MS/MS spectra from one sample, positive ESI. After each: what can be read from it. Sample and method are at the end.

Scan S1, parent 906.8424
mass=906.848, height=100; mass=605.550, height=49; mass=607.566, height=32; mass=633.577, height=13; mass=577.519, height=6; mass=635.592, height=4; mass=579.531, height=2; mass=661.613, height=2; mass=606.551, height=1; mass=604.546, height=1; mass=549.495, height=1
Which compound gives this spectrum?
Fragment formulas: 607.566 C39H75O4+, 605.550 C39H73O4+, 577.519 C37H69O4+. Level 3: TG 54:1 | C57H108O6 | [M+NH4]+. Retention time: 11.1 min.

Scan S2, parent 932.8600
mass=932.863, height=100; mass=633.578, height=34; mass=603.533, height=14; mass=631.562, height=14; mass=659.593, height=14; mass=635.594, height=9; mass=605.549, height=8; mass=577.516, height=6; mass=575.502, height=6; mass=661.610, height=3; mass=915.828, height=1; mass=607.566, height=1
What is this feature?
Main product ions: 605.549 C39H73O4+, 603.533 C39H71O4+, 575.502 C37H67O4+. Level 3: TG 56:2 | C59H110O6 | [M+NH4]+. Retention time: 11.2 min.

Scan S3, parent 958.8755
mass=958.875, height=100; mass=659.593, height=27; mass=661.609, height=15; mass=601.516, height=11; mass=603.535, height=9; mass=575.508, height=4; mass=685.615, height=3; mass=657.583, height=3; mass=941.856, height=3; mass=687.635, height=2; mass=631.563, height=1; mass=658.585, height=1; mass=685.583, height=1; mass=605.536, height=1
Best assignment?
Peaks explained: 941.856 C61H113O6+, 685.615 C45H81O4+, 657.583 C43H77O4+, 603.535 C39H71O4+, 575.508 C37H67O4+. triacylglycerol; TG 58:3; C61H112O6; [M+NH4]+. Sum composition; the individual chains are not resolved. Retention time: 11.2 min.

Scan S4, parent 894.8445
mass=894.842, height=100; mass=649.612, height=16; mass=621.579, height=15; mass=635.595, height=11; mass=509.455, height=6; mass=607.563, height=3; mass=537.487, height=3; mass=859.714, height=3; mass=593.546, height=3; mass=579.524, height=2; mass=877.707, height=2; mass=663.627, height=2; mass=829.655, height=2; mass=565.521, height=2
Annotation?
Fragment formulas: 649.612 C42H81O4+, 635.595 C41H79O4+, 537.487 C34H65O4+, 509.455 C32H61O4+. [M+NH4]+ of TG 53:0, C56H108O6 (rule-based lipid annotation). Retention time: 11.2 min.

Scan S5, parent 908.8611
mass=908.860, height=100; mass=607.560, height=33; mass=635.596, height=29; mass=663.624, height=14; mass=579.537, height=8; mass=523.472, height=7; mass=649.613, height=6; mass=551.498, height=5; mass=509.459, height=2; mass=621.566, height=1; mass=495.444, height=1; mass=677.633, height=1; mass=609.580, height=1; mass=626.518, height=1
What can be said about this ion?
Assigned ions: 635.596 C41H79O4+, 579.537 C37H71O4+. triacylglycerol; TG 54:0; C57H110O6; [M+NH4]+. Retention time: 11.4 min.

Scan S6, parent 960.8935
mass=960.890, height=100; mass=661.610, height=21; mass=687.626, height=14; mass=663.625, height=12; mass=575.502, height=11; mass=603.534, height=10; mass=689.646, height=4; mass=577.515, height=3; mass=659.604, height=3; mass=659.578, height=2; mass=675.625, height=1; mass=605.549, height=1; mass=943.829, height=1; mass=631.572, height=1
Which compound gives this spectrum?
Peaks explained: 687.626 C45H83O4+, 661.610 C43H81O4+, 603.534 C39H71O4+, 575.502 C37H67O4+. triacylglycerol; TG 58:2; C61H114O6; [M+NH4]+. Retention time: 11.4 min.

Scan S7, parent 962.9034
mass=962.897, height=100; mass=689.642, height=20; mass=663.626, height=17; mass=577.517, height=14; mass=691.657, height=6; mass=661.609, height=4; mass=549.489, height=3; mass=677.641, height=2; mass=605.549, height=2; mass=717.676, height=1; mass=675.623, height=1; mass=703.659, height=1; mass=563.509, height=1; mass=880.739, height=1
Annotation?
Main product ions: 691.657 C45H87O4+, 689.642 C45H85O4+, 577.517 C37H69O4+. [M+NH4]+ of TG 58:1, C61H116O6 (rule-based lipid annotation). Retention time: 11.7 min.

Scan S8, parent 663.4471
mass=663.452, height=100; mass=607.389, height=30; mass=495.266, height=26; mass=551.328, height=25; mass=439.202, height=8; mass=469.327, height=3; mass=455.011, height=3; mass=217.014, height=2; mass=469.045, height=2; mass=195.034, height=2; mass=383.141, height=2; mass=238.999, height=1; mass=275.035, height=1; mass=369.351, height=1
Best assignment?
Main product ions: 607.389 C38H56O4P+, 495.266 C30H40O4P+. [M+H]+ of C42H63O4P. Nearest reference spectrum Tris(2,4-di-tert-butylphenyl)phosphate, CC(C)(C)c1cc(C(C)(C)C)ccc1OP(=O)(Oc1ccc(C(C)(C)C)cc1C(C)(C)C)Oc1ccc(C(C)(C)C)cc1C(C)(C)C; the fit is partial, so an isomer is as likely. Belongs to Organic phosphoric acids and derivatives. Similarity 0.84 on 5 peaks. Retention time: 13.9 min.

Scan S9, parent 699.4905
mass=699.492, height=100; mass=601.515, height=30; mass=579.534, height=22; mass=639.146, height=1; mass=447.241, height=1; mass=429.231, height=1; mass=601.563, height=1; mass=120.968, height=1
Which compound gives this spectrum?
Assigned ions: 601.515 C37H70NaO4+, 579.534 C35H72NaO4+. C37H73NaO8P+; most likely C37H73O8P as [M+Na]+. No structure assigned. Class: Glycerophospholipids. Retention time: 16.1 min.

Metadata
Organism: Homo sapiens
Material: blood plasma
Time: baseline before first ECT
Treatment: electroconvulsive therapy
Method: QTOF positive mode
Clinical group: treatment-resistant depression
Dataset: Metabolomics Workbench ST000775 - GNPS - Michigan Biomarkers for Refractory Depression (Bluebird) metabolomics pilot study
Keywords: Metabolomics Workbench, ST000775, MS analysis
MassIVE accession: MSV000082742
